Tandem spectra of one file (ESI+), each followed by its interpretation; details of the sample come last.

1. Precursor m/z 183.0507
56.9644; 0.10 / 67.0538; 0.06 / 69.0442; 0.14 [C3H5N2+ loss of C3H2N2O3] / 97.0265; 0.06 [C3H3N3O+•] / 112.0499; 0.27 [C4H6N3O+ loss of C2HNO2] / 138.0294; 0.07 [C5H4N3O2+ loss of CH3NO] / 140.0449; 0.43 [C5H6N3O2+ loss of HNCO] / 154.9068; 0.12 / 155.0855; 0.05 / 165.0402; 0.08 [C6H5N4O2+ loss of H2O]
166.0242; 0.26 [C6H4N3O3+ loss of NH3] / 168.0273; 0.18 [C5H4N4O3+•] / 169.0342; 0.12 [C5H5N4O3+ loss of CH2] / 183.0507; 1.00 [C6H7N4O3+ precursor]
Result: Likely formula C6H6N4O3 ([M+H]+, ion C6H7N4O3+). (p = 1.00). Eluted at 4.4 min.
Chance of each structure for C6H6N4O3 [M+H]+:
  7-Methyluric acid, Cn1c(=O)[nH]c2[nH]c(=O)[nH]c(=O)c21: 0.46
  8-methoxy-3,7-dihydropurine-2,6-dione, COc1nc2[nH]c(=O)[nH]c(=O)c2[nH]1: 0.11
  7-methoxy-3H-purine-2,6-dione, COn1cnc2[nH]c(=O)[nH]c(=O)c21: 0.04
  2-methoxy-7,9-dihydro-1H-purine-6,8-dione, COc1nc2[nH]c(=O)[nH]c2c(=O)[nH]1: 0.04
  COc1[nH]c(=O)nc2[nH]c(=O)[nH]c12 (in silico): 0.03
  other: 0.32

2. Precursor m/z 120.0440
65.0381; 0.94 [C5H5+ loss of C2HNO] / 92.0488; 1.00 [C6H6N+ loss of CO] / 110.0594; 0.04 / 120.0437; 0.38 [C7H6NO+ precursor]
Result: The ion is C7H6NO+. May be an in-source fragment. (p = 1.00). Eluted at 4.6 min.

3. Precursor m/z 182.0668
55.9340; 0.11 / 91.9550; 0.08 / 112.0498; 0.09 [C4H6N3O+ loss of C2H2N2O] / 112.0611; 0.04 / 119.9498; 0.05 / 136.0748; 0.04 / 137.0449; 0.07 [C5H5N4O+ loss of CH3NO] / 140.0446; 0.09 [C5H6N3O2+ loss of CH2N2] / 150.0263; 0.08 / 154.0718; 0.06 [C5H8N5O+ loss of CO]
164.0413; 0.04 / 165.0399; 0.15 [C6H5N4O2+ loss of NH3] / 167.0430; 0.55 [C5H5N5O2+•] / 182.0664; 1.00 [C6H8N5O2+ precursor]
Result: Likely formula C6H7N5O2 ([M+H]+, ion C6H8N5O2+). (p = 0.98). Eluted at 4.6 min.
Chance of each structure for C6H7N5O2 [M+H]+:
  2-imino-7-methyl-3H-purine-6,8-diol, Cn1c(=O)[nH]c2[nH]c(N)nc(=O)c21: 0.10
  other: 0.90

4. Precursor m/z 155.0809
55.0539; 0.25 [C4H7+ loss of C3H4N2O2] / 56.9644; 0.48 / 67.0538; 0.57 [C5H7+ loss of C2H4N2O2] / 70.0646; 0.33 [C4H8N+ loss of C3H3NO2] / 81.0694; 0.27 [C6H9+ loss of CH2N2O2] / 95.0486; 0.23 [C6H7O+ loss of CH4N2O] / 95.0849; 0.21 / 108.0676; 0.21 [C6H8N2+•] / 109.0642; 0.19 / 109.1007; 0.18
124.0624; 0.96 [C6H8N2O+•] / 125.0702; 0.33 [C6H9N2O+ loss of CH2O] / 137.0702; 0.22 [C7H9N2O+ loss of H2O] / 155.0820; 1.00 [C7H11N2O2+ precursor]
Result: The ion is C7H11N2O2+. Class: Diazines. (p = 0.99). Eluted at 4.7 min.

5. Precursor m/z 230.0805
129.0690; 0.17 [C10H9+ loss of C3H3NO3] / 132.0800; 0.19 [C9H10N+ loss of C4H2O3] / 142.0643; 0.12 [C10H8N+ loss of C3H4O3] / 143.0722; 0.09 / 156.0800; 0.44 [C11H10N+ loss of C2H2O3] / 157.0875; 0.08 / 158.0958; 0.24 [C11H12N+ loss of C2O3] / 160.0750; 0.35 [C10H10NO+ loss of C3H2O2] / 168.0800; 0.29 [C12H10N+ loss of CH2O3] / 170.0592; 1.00 [C11H8NO+ loss of C2H4O2]
183.0666; 0.14 [C12H9NO+•] / 184.0750; 0.44 [C12H10NO+ loss of CH2O2] / 202.0852; 0.17 [C12H12NO2+ loss of CO] / 212.0692; 0.13 [C13H10NO2+ loss of H2O]
Result: Precursor ion composition C13H12NO3+; no structure assigned. Eluted at 4.8 min.

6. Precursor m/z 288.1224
182.8800; 0.05 / 214.0855; 0.49 [C13H12NO2+ loss of C3H6O2] / 229.1088; 0.87 [C14H15NO2+•] / 269.9787; 0.06 / 273.0983; 0.13 [C15H15NO4+•] / 288.1221; 1.00 [C16H18NO4+ precursor]
Result: The ion is C16H18NO4+. (p = 1.00). Eluted at 4.9 min.

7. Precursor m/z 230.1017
55.0539; 0.26 [C4H7+ loss of C6H9NO5] / 56.9646; 0.04 / 57.0333; 0.05 [C3H5O+ loss of C7H11NO4] / 59.0487; 0.06 [C3H7O+ loss of C7H9NO4] / 72.0803; 0.20 [C4H10N+ loss of C6H6O5] / 84.0437; 0.04 [C4H6NO+ loss of C6H10O4] / 84.9593; 0.06 / 85.0278; 0.50 [C4H5O2+ loss of C6H11NO3] / 86.0960; 0.05 [C5H12N+ loss of C5H4O5] / 114.0654; 0.24
130.0491; 0.10 [C5H8NO3+ loss of C5H8O2] / 156.0999; 0.05 / 184.0961; 1.00 [C9H14NO3+ loss of CH2O2] / 230.1014; 0.16 [C10H16NO5+ precursor]
Result: Likely formula C10H15NO5 ([M+H]+, ion C10H16NO5+). Class: Carboxylic acids and derivatives. (p = 0.79). Eluted at 4.9 min.
Chance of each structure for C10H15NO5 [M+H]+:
  CC(C)C(C(=O)O)N1C(=O)CCC1C(=O)O (in silico): 0.16
  CC(C)C(C(=O)O)N1CC(C(=O)O)CC1=O: 0.05
  other: 0.79

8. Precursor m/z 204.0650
56.9644; 0.36 / 84.0439; 0.16 [C4H6NO+ loss of C7H4O2] / 84.9591; 0.25 / 85.0281; 0.09 [C4H5O2+ loss of C7H5NO] / 86.0959; 0.12 / 115.0533; 0.10 [C9H7+ loss of C2H3NO3] / 126.0537; 0.08 / 130.0643; 0.11 [C9H8N+ loss of C2H2O3] / 134.0594; 0.86 [C8H8NO+ loss of C3H2O2] / 159.0668; 0.16 [C10H9NO+•]
160.0750; 0.36 [C10H10NO+ loss of CO2] / 162.0543; 1.00 [C9H8NO2+ loss of C2H2O] / 186.0542; 0.18 [C11H8NO2+ loss of H2O] / 204.0650; 0.19 [C11H10NO3+ precursor]
Result: The ion is C11H10NO3+. (p = 1.00). Eluted at 5.0 min.

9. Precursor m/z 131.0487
77.0381; 0.11 [C6H5+ loss of C3H2O] / 95.0486; 0.23 / 103.0536; 1.00 [C8H7+ loss of CO] / 105.0442; 0.08
Result: The ion is C9H7O+. (p = 1.00). Eluted at 5.0 min.

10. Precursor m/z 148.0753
65.0381; 0.10 [C5H5+ loss of C4H5NO] / 84.0801; 0.13 / 91.0536; 0.32 [C7H7+ loss of C2H3NO] / 92.0489; 0.07 [C6H6N+ loss of C3H4O] / 93.0693; 0.08 [C7H9+ loss of C2HNO] / 95.0486; 0.11 [C6H7O+ loss of C3H3N] / 102.0906; 0.12 / 103.0535; 1.00 [C8H7+ loss of CH3NO] / 120.0439; 0.06 [C7H6NO+ loss of C2H4] / 120.0800; 0.43 [C8H10N+ loss of CO]
130.0643; 0.07 [C9H8N+ loss of H2O] / 130.0855; 0.07 / 131.0486; 0.11 [C9H7O+ loss of NH3] / 148.0746; 0.15 [C9H10NO+ precursor]
Result: The ion is C9H10NO+. (p = 1.00). Eluted at 5.1 min.

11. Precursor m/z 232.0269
60.0804; 0.06 / 85.0279; 0.79 / 110.0595; 0.66 [C6H8NO+ loss of C2H2O4S] / 152.0702; 1.00 [C8H10NO2+ loss of SO3] / 173.0805; 0.05
Result: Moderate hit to Paracetamol sulfate, CC(=O)Nc1ccc(OS(=O)(=O)O)cc1; C8H9NO5S as [M+H]+. The formula is firmer than the structure. Compound class: Organic sulfuric acids and derivatives. Eluted at 5.1 min.

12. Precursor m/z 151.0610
55.0288; 0.05 [C2H3N2+ loss of C4H4N2O] / 56.9419; 0.03 / 68.9817; 0.02 / 82.0395; 0.07 [C3H4N3+ loss of C3H3NO] / 86.9922; 0.03 / 90.9473; 0.02 / 94.0395; 0.14 [C4H4N3+ loss of C2H3NO] / 104.9629; 0.03 / 105.0028; 0.03 / 110.0344; 0.46 [C4H4N3O+ loss of C2H3N]
128.0450; 0.03 / 151.0610; 1.00 [C6H7N4O+ precursor]
Result: The ion is C6H7N4O+. Class: Imidazopyrimidines. (p = 1.00). Eluted at 5.2 min.

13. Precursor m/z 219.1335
56.9644; 0.09 / 60.0439; 1.00 [C2H6NO+ loss of C7H13NO3] / 79.0536; 0.06 / 81.0693; 0.05 / 84.9589; 0.05 / 86.0957; 0.62 [C5H12N+ loss of C4H7NO4] / 93.0691; 0.07 / 95.0483; 0.07 / 107.0845; 0.05 / 121.1003; 0.09
132.1009; 0.27 [C6H14NO2+ loss of C3H5NO2] / 135.1157; 0.05 / 173.1274; 0.10 [C8H17N2O2+ loss of CH2O2] / 203.1420; 0.23
Result: Tentative: Serylleucine (C9H18N2O4, [M+H]+), CC(C)CC(NC(=O)C(N)CO)C(=O)O, or a close isomer. Belongs to Carboxylic acids and derivatives. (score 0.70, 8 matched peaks). Eluted at 5.2 min.

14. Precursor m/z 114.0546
55.0175; 0.20 [C3H3O+ loss of C2H5NO] / 68.0490; 0.94 [C4H6N+ loss of CH2O2] / 69.0694; 0.16 / 70.0282; 0.20 [C3H4NO+ loss of C2H4O] / 70.0647; 0.25 [C4H8N+ loss of CO2] / 71.0316; 0.42 / 72.0439; 0.28 [C3H6NO+ loss of C2H2O] / 84.0802; 0.17 / 86.0595; 0.51 [C4H8NO+ loss of CO] / 86.0707; 0.50
96.0437; 0.14 [C5H6NO+ loss of H2O] / 96.0802; 0.17 / 97.0107; 0.34 / 114.0544; 1.00 [C5H8NO2+ precursor]
Result: The ion is C5H8NO2+. May be an in-source fragment. (p = 1.00). Eluted at 5.3 min.

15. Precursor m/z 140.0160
68.0490; 0.12 [C4H6N+ loss of C2OS] / 80.0490; 0.05 [C5H6N+ loss of COS] / 85.0100; 0.06 [C4H5S+ loss of C2HNO] / 94.0645; 0.17 / 96.0437; 1.00 [C5H6NO+ loss of CS] / 108.0437; 0.06 [C6H6NO+ loss of S] / 112.0208; 0.23 [C5H6NS+ loss of CO] / 140.0157; 0.45 [C6H6NOS+ precursor]
Result: The ion is C6H6NOS+. (p = 1.00). Eluted at 5.3 min.

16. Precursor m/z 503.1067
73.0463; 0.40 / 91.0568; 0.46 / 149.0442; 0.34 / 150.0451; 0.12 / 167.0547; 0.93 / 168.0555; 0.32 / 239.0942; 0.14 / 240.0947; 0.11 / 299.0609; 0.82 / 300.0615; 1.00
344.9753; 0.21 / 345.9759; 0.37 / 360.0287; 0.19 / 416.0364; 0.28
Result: Unknown. Eluted at 5.3 min.

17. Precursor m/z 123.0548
54.0335; 0.06 [C3H4N+ loss of C3H3NO] / 56.9644; 0.04 / 81.0442; 0.27 [C4H5N2+ loss of C2H2O] / 82.0520; 1.00 / 97.0070; 0.05 / 107.0597; 0.10 / 110.0468; 0.10 [C5H6N2O+•] / 111.0226; 0.06
Result: The ion is C6H7N2O+. (p = 0.97). Eluted at 5.4 min.

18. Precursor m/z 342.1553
57.0332; 0.07 [C3H5O+] / 57.0695; 0.24 [C4H9+] / 71.0850; 0.14 [C5H11+] / 73.0463; 0.43 / 74.0456; 0.10 / 74.0500; 0.05 / 81.0696; 0.05 [C6H9+] / 85.1007; 0.07 [C6H13+] / 91.0567; 0.71 / 92.0564; 0.10
110.0706; 1.00 [C5H8N3+] / 296.1530; 0.05 / 325.9857; 0.12 / 342.1550; 0.05 [C17H20N5O3+ precursor]
Result: The ion is C17H20N5O3+. Class: Carboxylic acids and derivatives. (p = 1.00). Eluted at 5.6 min.

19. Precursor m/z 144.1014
55.0539; 0.12 [C4H7+ loss of C3H7NO2] / 56.0491; 0.17 [C3H6N+ loss of C4H8O2] / 58.0648; 0.18 [C3H8N+ loss of C4H6O2] / 68.0490; 0.04 / 69.0330; 0.74 [C4H5O+ loss of C3H9NO] / 69.0694; 0.15 [C5H9+ loss of C2H5NO2] / 70.0646; 0.31 [C4H8N+ loss of C3H6O2] / 84.0439; 0.09 / 88.0387; 0.19 / 98.0593; 0.57
98.0957; 0.46 [C6H12N+ loss of CH2O2] / 115.0536; 0.06 / 126.0906; 1.00 [C7H12NO+ loss of H2O] / 144.1012; 0.14 [C7H14NO2+ precursor]
Result: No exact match. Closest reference: 1-(2-Hydroxyethyl)pyrrolidin-2-one, O=C1CCCN1CCO ([M+H]+ 130.0863), shifted by +14.0157 (+CH2). Ion C7H14NO2+, neutral C7H13NO2. The scaffold is a hypothesis. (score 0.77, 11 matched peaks). Eluted at 5.7 min.

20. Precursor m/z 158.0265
56.0491; 0.13 [C3H6N+ loss of C3H2O2S] / 56.9644; 0.06 / 70.0647; 0.57 [C4H8N+ loss of C2O2S] / 81.0331; 0.08 [C5H5O+ loss of CH3NOS] / 84.0438; 0.09 [C4H6NO+ loss of C2H2OS] / 84.0801; 0.09 / 98.0594; 0.17 [C5H8NO+ loss of COS] / 102.0543; 0.06 / 112.0210; 0.23 [C5H6NS+ loss of CH2O2] / 112.0751; 0.20
112.1115; 0.07 / 113.0288; 0.67 / 143.0726; 0.07 / 158.0266; 1.00 [C6H8NO2S+ precursor]
Result: Likely formula C6H7NO2S ([M+H]+, ion C6H8NO2S+). (p = 0.98). Eluted at 5.7 min.
Chance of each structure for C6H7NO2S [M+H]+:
  Cc1ncsc1CC(=O)O: 0.41
  other: 0.59

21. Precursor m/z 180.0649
79.0535; 0.10 [C6H7+ loss of C3H3NO3] / 80.0488; 0.15 [C5H6N+ loss of C4H4O3] / 94.0645; 0.07 [C6H8N+ loss of C3H2O3] / 106.0280; 0.06 [C6H4NO+ loss of C3H6O2] / 106.0642; 0.15 [C7H8N+ loss of C2H2O3] / 108.0436; 0.29 [C6H6NO+ loss of C3H4O2] / 119.0718; 0.05 / 134.0592; 1.00 [C8H8NO+ loss of CH2O2] / 134.0956; 0.19 / 138.0543; 0.05 [C7H8NO2+ loss of C2H2O]
152.0700; 0.11 [C8H10NO2+ loss of CO] / 162.0541; 0.09 [C9H8NO2+ loss of H2O] / 162.0908; 0.06 / 180.0643; 0.29 [C9H10NO3+ precursor]
Result: The ion is C9H10NO3+. (p = 0.99). Eluted at 5.8 min.
Chance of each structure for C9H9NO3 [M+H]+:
  CC1C(=O)OCc2ccc(C=O)n21: 0.26
  other: 0.74

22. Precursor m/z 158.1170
55.0539; 0.21 [C4H7+ loss of C4H9NO2] / 56.0492; 0.32 [C3H6N+ loss of C5H10O2] / 68.0490; 0.31 [C4H6N+ loss of C4H10O2] / 70.0647; 0.62 [C4H8N+ loss of C4H8O2] / 81.0327; 0.19 [C5H5O+ loss of C3H11NO] / 84.0438; 0.24 [C4H6NO+ loss of C4H10O] / 84.0802; 0.28 [C5H10N+ loss of C3H6O2] / 84.9591; 0.24 / 95.0849; 0.47 [C7H11+ loss of CH5NO2] / 98.0594; 0.57 [C5H8NO+ loss of C3H8O]
102.0543; 0.27 [C4H8NO2+ loss of C4H8] / 112.0751; 0.43 [C6H10NO+ loss of C2H6O] / 112.1114; 1.00 [C7H14N+ loss of CH2O2] / 143.0724; 0.27
Result: The ion is C8H16NO2+. (p = 1.00). Eluted at 5.8 min.
Chance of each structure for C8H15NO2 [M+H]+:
  2-aminooct-5-enoic acid, CCC=CCCC(N)C(=O)O: 0.36
  2-amino-6-methylhept-5-enoic acid, CC(C)=CCCC(N)C(=O)O: 0.06
  other: 0.58

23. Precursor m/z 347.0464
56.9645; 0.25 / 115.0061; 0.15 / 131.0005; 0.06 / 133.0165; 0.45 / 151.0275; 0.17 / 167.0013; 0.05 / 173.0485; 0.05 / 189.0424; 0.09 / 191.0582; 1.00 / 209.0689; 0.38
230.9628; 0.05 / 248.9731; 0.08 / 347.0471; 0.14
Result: Unknown. Eluted at 6.0 min.

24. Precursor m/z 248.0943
79.0536; 0.30 [C6H7+ loss of C4H11NO4S] / 81.0693; 0.07 [C6H9+ loss of C4H9NO4S] / 83.0486; 0.28 [C5H7O+ loss of C5H11NO3S] / 84.9592; 0.07 / 95.0486; 0.14 [C6H7O+ loss of C4H11NO3S] / 107.0485; 1.00 [C7H7O+ loss of C3H11NO3S] / 111.0432; 0.13 [C6H7O2+ loss of C4H11NO2S] / 125.0591; 0.10 [C7H9O2+ loss of C3H9NO2S] / 135.0434; 0.30 [C8H7O2+ loss of C2H11NO2S] / 153.0537; 0.14 [C8H9O3+ loss of C2H9NOS]
171.0644; 0.25 [C8H11O4+ loss of C2H7NS] / 193.0327; 0.07 / 203.9966; 0.08 / 231.0680; 0.14 [C10H15O4S+ loss of NH3]
Result: The ion is C10H18NO4S+. (p = 0.99). Eluted at 6.1 min.

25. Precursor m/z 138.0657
54.0336; 0.10 [C3H4N+ loss of C3H4N2O] / 56.0491; 0.45 [C3H6N+ loss of C3H2N2O] / 65.0381; 0.10 [C5H5+ loss of CH3N3O] / 68.0365; 0.13 / 69.0443; 0.86 [C3H5N2+ loss of C3H3NO] / 80.0490; 0.11 [C5H6N+ loss of CH2N2O] / 81.0442; 0.14 [C4H5N2+ loss of C2H3NO] / 83.0598; 0.90 [C4H7N2+ loss of C2HNO] / 94.0282; 0.14 [C5H4NO+ loss of CH4N2] / 109.0391; 0.20 [C5H5N2O+ loss of CH3N]
110.0596; 0.20 / 110.0706; 0.90 [C5H8N3+ loss of CO] / 123.0420; 0.56 [C5H5N3O+•] / 138.0656; 1.00 [C6H8N3O+ precursor]
Result: The ion is C6H8N3O+. May be an in-source fragment. (p = 1.00). Eluted at 6.1 min.

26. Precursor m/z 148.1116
65.0381; 0.08 [C5H5+ loss of C5H9N] / 67.0537; 0.06 [C5H7+ loss of C5H7N] / 84.0802; 0.10 [C5H10N+ loss of C5H4] / 84.9591; 0.10 / 91.0535; 0.07 [C7H7+ loss of C3H7N] / 94.0645; 0.17 [C6H8N+ loss of C4H6] / 102.0907; 0.10 / 106.0645; 0.06 [C7H8N+ loss of C3H6] / 107.0723; 0.06 [C7H9N+•] / 118.0643; 0.07 [C8H8N+ loss of C2H6]
120.0801; 0.19 [C8H10N+ loss of C2H4] / 132.0801; 0.15 [C9H10N+ loss of CH4] / 133.0878; 0.23 / 148.1114; 1.00 [C10H14N+ precursor]
Result: The ion is C10H14N+. (p = 0.95). Eluted at 6.2 min.

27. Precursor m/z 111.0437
55.0175; 0.45 [C3H3O+ loss of C3H4O] / 55.0539; 1.00 [C4H7+ loss of C2O2] / 56.0491; 0.16 / 56.9644; 0.41 / 65.0381; 0.51 [C5H5+ loss of CH2O2] / 68.0488; 0.11 / 69.0331; 0.14 [C4H5O+ loss of C2H2O] / 82.0519; 0.74 / 83.0486; 0.31 [C5H7O+ loss of CO] / 83.0597; 0.47
91.0537; 0.11 / 95.0485; 0.12 / 97.0070; 0.27 / 111.0433; 0.66 [C6H7O2+ precursor]
Result: The ion is C6H7O2+. May be an in-source fragment. (p = 1.00). Eluted at 6.2 min.

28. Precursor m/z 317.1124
57.0696; 0.05 [C4H9+] / 82.0282; 0.09 [C4H4NO+] / 84.0438; 0.65 [C4H6NO+] / 85.0279; 0.07 [C4H5O2+] / 102.0543; 0.16 [C4H8NO2+] / 130.0644; 0.47 [C9H8N+ loss of C7H9NO5] / 142.0644; 0.09 [C10H8N+ loss of C6H9NO5] / 144.0801; 1.00 [C10H10N+ loss of C6H7NO5] / 170.0594; 0.72 [C11H8NO+ loss of C5H9NO4] / 317.1127; 0.06 [C16H17N2O5+ precursor]
Result: The ion is C16H17N2O5+. Class: Carboxylic acids and derivatives. (p = 0.99). Eluted at 6.3 min.

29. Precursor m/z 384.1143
57.0694; 0.06 / 69.0696; 0.07 / 71.0849; 0.05 / 81.0693; 0.23 / 95.0848; 0.06 / 136.0612; 0.07 [C5H6N5+] / 157.1003; 0.06 / 162.0767; 0.13 [C7H8N5+] / 188.0555; 0.07 [C8H6N5O+ loss of C6H12O7] / 192.0503; 0.05 [C7H6N5O2+ loss of C7H12O6]
234.0602; 0.05 / 238.0032; 0.05 / 252.0719; 1.00 [C9H10N5O4+ loss of C5H8O4] / 384.1150; 0.05 [C14H18N5O8+ precursor]
Result: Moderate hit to S-N6-succinyladenosine, O=C(O)CC(Nc1ncnc2c1ncn2C1OC(CO)C(O)C1O)C(=O)O; C14H17N5O8 as [M+H]+. The formula is firmer than the structure. (Nucleosides, nucleotides, and analogues / Purine nucleosides). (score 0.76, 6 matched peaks). Eluted at 6.4 min.

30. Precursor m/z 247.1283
56.9645; 0.17 / 70.0283; 0.29 [C3H4NO+ loss of C7H15NO4] / 74.0231; 0.31 [C2H4NO2+ loss of C8H15NO3] / 84.9591; 0.13 / 86.0958; 1.00 [C5H12N+ loss of C5H7NO5] / 93.0692; 0.09 [C7H9+ loss of C3H10N2O5] / 95.0849; 0.07 [C7H11+ loss of C3H8N2O5] / 98.9747; 0.11 / 107.0849; 0.07 [C8H11+ loss of C2H8N2O5] / 121.1006; 0.09 [C9H13+ loss of CH6N2O5]
131.0008; 0.07 / 132.1012; 0.19 [C6H14NO2+ loss of C4H5NO3] / 135.1160; 0.07 / 201.1228; 0.18 [C9H17N2O3+ loss of CH2O2]
Result: Likely formula C10H18N2O5 ([M+H]+, ion C10H19N2O5+). (p = 1.00). Eluted at 6.4 min.
Chance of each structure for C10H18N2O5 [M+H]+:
  beta-Aspartylleucine, CC(C)CC(NC(=O)CC(N)C(=O)O)C(=O)O: 0.44
  beta-Asp-Ile, CCC(C)C(NC(=O)CC(N)C(=O)O)C(=O)O: 0.06
  Asp-Ile, CCC(C)C(NC(=O)C(N)CC(=O)O)C(=O)O: 0.04
  Leu-Asp, CC(C)CC(N)C(=O)NC(CC(=O)O)C(=O)O: 0.03
  other: 0.43

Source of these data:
Source: Homo sapiens
MS platform: Orbitrap Fusion Lumos
Preparation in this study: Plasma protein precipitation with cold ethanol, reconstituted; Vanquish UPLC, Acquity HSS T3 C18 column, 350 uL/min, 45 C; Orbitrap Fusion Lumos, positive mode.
This injection: method: C18 HSS T3, positive mode; extract: cold ethanol protein precipitation; material: plasma (NIST SRM 1950)
Data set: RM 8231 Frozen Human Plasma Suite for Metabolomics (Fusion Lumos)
Keywords: metabolomics, reference material, plasma, high resolution, orbitrap, SRM
